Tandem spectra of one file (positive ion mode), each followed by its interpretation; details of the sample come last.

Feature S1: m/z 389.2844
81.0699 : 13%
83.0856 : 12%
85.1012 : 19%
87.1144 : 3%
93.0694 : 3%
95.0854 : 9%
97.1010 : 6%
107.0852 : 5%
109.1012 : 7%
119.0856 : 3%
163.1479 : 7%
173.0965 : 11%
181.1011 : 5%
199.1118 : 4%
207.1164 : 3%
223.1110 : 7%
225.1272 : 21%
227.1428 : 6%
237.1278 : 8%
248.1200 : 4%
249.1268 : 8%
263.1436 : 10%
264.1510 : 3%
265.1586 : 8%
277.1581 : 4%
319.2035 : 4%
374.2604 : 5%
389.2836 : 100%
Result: Tentative composition C28H37O+. Another ion of the same compound would help confirm this. Eluted at 737 s.
Assigned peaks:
  81.0699 C6H9+
  83.0856 C6H11+
  85.1012 C6H13+
  93.0694 C7H9+
  95.0854 C7H11+
  97.1010 C7H13+
  107.0852 C8H11+
  109.1012 C8H13+
  119.0856 C9H11+
  163.1479 C12H19+
  173.0965 C12H13O+
  181.1011 C14H13+
  199.1118 C14H15O+
  207.1164 C16H15+
  223.1110 C16H15O+
  225.1272 C16H17O+
  227.1428 C16H19O+
  237.1278 C17H17O+
  248.1200 C18H16O+•
  249.1268 C18H17O+
  263.1436 C19H19O+
  264.1510 C19H20O+•
  265.1586 C19H21O+
  277.1581 C20H21O+
  374.2604 C27H34O+•
  389.2836 precursor

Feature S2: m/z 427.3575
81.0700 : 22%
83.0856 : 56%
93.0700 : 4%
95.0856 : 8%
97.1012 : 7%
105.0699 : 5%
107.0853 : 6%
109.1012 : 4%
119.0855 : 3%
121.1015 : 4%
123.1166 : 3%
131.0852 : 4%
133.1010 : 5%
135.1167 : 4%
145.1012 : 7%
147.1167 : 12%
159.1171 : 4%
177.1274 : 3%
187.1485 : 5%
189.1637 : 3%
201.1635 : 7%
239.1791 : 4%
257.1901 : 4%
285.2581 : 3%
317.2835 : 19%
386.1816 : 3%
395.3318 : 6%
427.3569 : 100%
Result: Composition C29H47O2+; not identified further. Eluted at 738 s.
Assigned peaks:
  81.0700 C6H9+
  83.0856 C6H11+
  93.0700 C7H9+
  95.0856 C7H11+
  97.1012 C7H13+
  105.0699 C8H9+
  107.0853 C8H11+
  109.1012 C8H13+
  119.0855 C9H11+
  123.1166 C9H15+
  131.0852 C10H11+
  133.1010 C10H13+
  135.1167 C10H15+
  145.1012 C11H13+
  147.1167 C11H15+
  159.1171 C12H15+
  177.1274 C12H17O+
  187.1485 C14H19+
  189.1637 C14H21+
  201.1635 C15H21+
  239.1791 C18H23+
  257.1901 C18H25O+
  285.2581 C21H33+
  317.2835 C22H37O+
  395.3318 C28H43O+ loss of CH4O
  427.3569 precursor

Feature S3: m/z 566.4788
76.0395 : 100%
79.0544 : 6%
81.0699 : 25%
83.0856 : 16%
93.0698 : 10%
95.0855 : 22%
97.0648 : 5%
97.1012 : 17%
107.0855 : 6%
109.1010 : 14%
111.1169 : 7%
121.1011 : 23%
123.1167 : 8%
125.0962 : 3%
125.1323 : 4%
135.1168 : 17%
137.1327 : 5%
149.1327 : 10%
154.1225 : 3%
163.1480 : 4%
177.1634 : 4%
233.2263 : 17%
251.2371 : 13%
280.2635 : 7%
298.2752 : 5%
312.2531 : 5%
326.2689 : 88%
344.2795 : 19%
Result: Likely formula C34H63NO5 ([M+H]+, ion C34H64NO5+). Class: Carboxylic acids and derivatives. Eluted at 740 s.
Ranked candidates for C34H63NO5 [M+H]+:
  CC(C)CCCCCCCC=CCCC(=O)OC(CCCCCCCCCCCC(C)C)CC(=O)NCC(=O)O, p=0.19
  CCCCCC=CCCCCCCCC(=O)OC(CCCCCCCC)CCCCCCCC(=O)NCC(=O)O, p=0.06
  not listed, p=0.75
Assigned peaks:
  76.0395 C2H6NO2+
  79.0544 C6H7+
  81.0699 C6H9+
  83.0856 C6H11+
  93.0698 C7H9+
  95.0855 C7H11+
  97.0648 C6H9O+
  97.1012 C7H13+
  107.0855 C8H11+
  109.1010 C8H13+
  111.1169 C8H15+
  123.1167 C9H15+
  135.1168 C10H15+
  137.1327 C10H17+
  149.1327 C11H17+
  163.1480 C12H19+
  233.2263 C17H29+
  251.2371 C17H31O+
  280.2635 C18H34NO+
  312.2531 C18H34NO3+
  326.2689 C19H36NO3+
  344.2795 C19H38NO4+

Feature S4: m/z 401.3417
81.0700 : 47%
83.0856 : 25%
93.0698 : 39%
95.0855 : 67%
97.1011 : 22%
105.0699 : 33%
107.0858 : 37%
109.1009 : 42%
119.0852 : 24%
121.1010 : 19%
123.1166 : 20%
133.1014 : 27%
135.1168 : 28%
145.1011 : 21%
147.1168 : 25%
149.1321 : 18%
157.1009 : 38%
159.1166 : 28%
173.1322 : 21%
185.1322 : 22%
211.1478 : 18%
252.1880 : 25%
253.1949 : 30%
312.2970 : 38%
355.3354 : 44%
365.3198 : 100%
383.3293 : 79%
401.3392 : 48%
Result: Composition C27H45O2+; not identified further. Class: Steroids and steroid derivatives. Eluted at 767 s.
Ranked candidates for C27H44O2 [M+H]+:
  alfacalcidol, C=C1C(=CC=C2CCCC3(C)C2CCC3C(C)CCCC(C)C)CC(O)CC1O, p=0.26
  CC(C)CCCC(C)C1CCC2C3C(C=O)=C4CC(O)CCC4(C)C3CCC12C, p=0.09
  7-Dehydrocholesterol 5,6-oxide, CC(C)CCCC(C)C1CCC2C3=CC4OC45CC(O)CCC5(C)C3CCC21C, p=0.07
  CC(C)CCCC(C)C1CCC2C3C(=O)C4OC45CCCCC5(C)C3CCC12C, p=0.07
  CC(C)CCCC(C)C1CCC2C3CC=C4CC(O)C5OC5C4(C)C3CCC12C, p=0.06
  not listed, p=0.45
Assigned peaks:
  81.0700 C6H9+
  83.0856 C6H11+
  93.0698 C7H9+
  95.0855 C7H11+
  97.1011 C7H13+
  105.0699 C8H9+
  107.0858 C8H11+
  109.1009 C8H13+
  119.0852 C9H11+
  123.1166 C9H15+
  133.1014 C10H13+
  135.1168 C10H15+
  145.1011 C11H13+
  147.1168 C11H15+
  149.1321 C11H17+
  157.1009 C12H13+
  159.1166 C12H15+
  173.1322 C13H17+
  185.1322 C14H17+
  211.1478 C16H19+
  355.3354 C26H43+ loss of CH2O2
  365.3198 C27H41+ loss of 2 H2O
  401.3392 precursor

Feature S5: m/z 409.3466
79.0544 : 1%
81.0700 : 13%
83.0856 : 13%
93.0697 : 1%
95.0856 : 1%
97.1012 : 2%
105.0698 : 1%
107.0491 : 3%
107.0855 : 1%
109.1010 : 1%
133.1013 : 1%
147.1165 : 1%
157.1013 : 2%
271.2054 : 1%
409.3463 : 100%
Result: Composition C29H45O+; not identified further. Class: Steroids and steroid derivatives. Eluted at 769 s.
Assigned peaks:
  79.0544 C6H7+
  81.0700 C6H9+
  83.0856 C6H11+
  93.0697 C7H9+
  95.0856 C7H11+
  97.1012 C7H13+
  105.0698 C8H9+
  107.0491 C7H7O+
  107.0855 C8H11+
  109.1010 C8H13+
  133.1013 C10H13+
  147.1165 C11H15+
  157.1013 C12H13+
  271.2054 C19H27O+
  409.3463 precursor

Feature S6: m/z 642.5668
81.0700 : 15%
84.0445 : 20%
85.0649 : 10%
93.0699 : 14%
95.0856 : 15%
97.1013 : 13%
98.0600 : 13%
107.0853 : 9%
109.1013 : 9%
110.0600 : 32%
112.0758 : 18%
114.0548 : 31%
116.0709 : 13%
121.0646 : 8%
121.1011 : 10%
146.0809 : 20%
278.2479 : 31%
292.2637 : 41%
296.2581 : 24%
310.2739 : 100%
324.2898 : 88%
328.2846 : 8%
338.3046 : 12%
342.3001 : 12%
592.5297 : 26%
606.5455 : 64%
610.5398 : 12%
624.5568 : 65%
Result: Likely formula C38H75NO6 ([M+H]+, ion C38H76NO6+). Eluted at 773 s.
Assigned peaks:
  81.0700 C6H9+
  84.0445 C4H6NO+
  85.0649 C5H9O+
  93.0699 C7H9+
  95.0856 C7H11+
  97.1013 C7H13+
  98.0600 C5H8NO+
  107.0853 C8H11+
  109.1013 C8H13+
  110.0600 C6H8NO+
  112.0758 C6H10NO+
  114.0548 C5H8NO2+
  116.0709 C5H10NO2+
  121.0646 C8H9O+
  146.0809 C6H12NO3+
  278.2479 C18H32NO+
  292.2637 C19H34NO+
  296.2581 C18H34NO2+
  310.2739 C19H36NO2+
  324.2898 C20H38NO2+
  328.2846 C19H38NO3+
  338.3046 C21H40NO2+
  342.3001 C20H40NO3+
  592.5297 C37H70NO4+ loss of CH6O2
  606.5455 C38H72NO4+ loss of 2 H2O
  610.5398 C37H72NO5+ loss of CH4O
  624.5568 C38H74NO5+ loss of H2O

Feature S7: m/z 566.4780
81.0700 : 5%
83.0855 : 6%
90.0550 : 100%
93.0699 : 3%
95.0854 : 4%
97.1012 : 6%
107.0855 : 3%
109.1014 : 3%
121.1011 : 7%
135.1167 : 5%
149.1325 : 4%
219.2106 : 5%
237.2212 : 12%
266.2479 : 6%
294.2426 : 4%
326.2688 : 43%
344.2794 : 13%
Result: Composition C34H64NO5+; not identified further. Class: Carboxylic acids and derivatives. Eluted at 779 s.
Assigned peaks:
  81.0700 C6H9+
  83.0855 C6H11+
  90.0550 C3H8NO2+
  97.1012 C7H13+
  135.1167 C10H15+
  219.2106 C16H27+
  237.2212 C16H29O+
  266.2479 C17H32NO+
  326.2688 C19H36NO3+
  344.2794 C19H38NO4+

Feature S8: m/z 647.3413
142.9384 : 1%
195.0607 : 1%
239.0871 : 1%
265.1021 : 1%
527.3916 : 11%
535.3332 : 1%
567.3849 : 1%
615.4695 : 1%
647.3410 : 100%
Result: No annotation. Eluted at 781 s.

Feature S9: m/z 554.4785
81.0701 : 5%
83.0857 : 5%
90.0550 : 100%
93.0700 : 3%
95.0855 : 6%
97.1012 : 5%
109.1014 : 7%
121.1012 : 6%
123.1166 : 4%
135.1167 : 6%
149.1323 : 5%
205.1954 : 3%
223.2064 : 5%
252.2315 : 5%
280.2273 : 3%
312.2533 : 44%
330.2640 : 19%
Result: Composition C33H64NO5+; not identified further. Class: Carboxylic acids and derivatives. Eluted at 782 s.
Assigned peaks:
  81.0701 C6H9+
  83.0857 C6H11+
  90.0550 C3H8NO2+
  95.0855 C7H11+
  97.1012 C7H13+
  109.1014 C8H13+
  135.1167 C10H15+
  149.1323 C11H17+
  223.2064 C15H27O+
  252.2315 C16H30NO+
  312.2533 C18H34NO3+
  330.2640 C18H36NO4+

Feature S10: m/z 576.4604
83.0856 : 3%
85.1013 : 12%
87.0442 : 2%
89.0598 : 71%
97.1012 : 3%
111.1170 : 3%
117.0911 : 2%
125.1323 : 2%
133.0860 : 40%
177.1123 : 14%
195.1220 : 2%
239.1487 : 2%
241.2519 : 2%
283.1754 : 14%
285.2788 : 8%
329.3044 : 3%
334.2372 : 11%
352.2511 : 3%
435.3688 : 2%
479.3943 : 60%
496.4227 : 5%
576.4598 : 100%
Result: Likely formula C33H63NO5 ([M+Na]+, ion C33H63NNaO5+). Another ion of the same compound would help confirm this. Eluted at 783 s.
Assigned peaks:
  83.0856 C6H11+
  85.1013 C6H13+
  97.1012 C7H13+
  111.1170 C8H15+
  285.2788 C18H37O2+
  329.3044 C20H41O3+
  576.4598 precursor

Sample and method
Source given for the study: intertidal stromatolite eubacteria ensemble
Instrument: Q Exactive
Sample: material: pool water (dissolved organic matter); setting: stromatolite barrage pool; site: S2; method: C18 reverse phase, positive ESI, Q Exactive
Project: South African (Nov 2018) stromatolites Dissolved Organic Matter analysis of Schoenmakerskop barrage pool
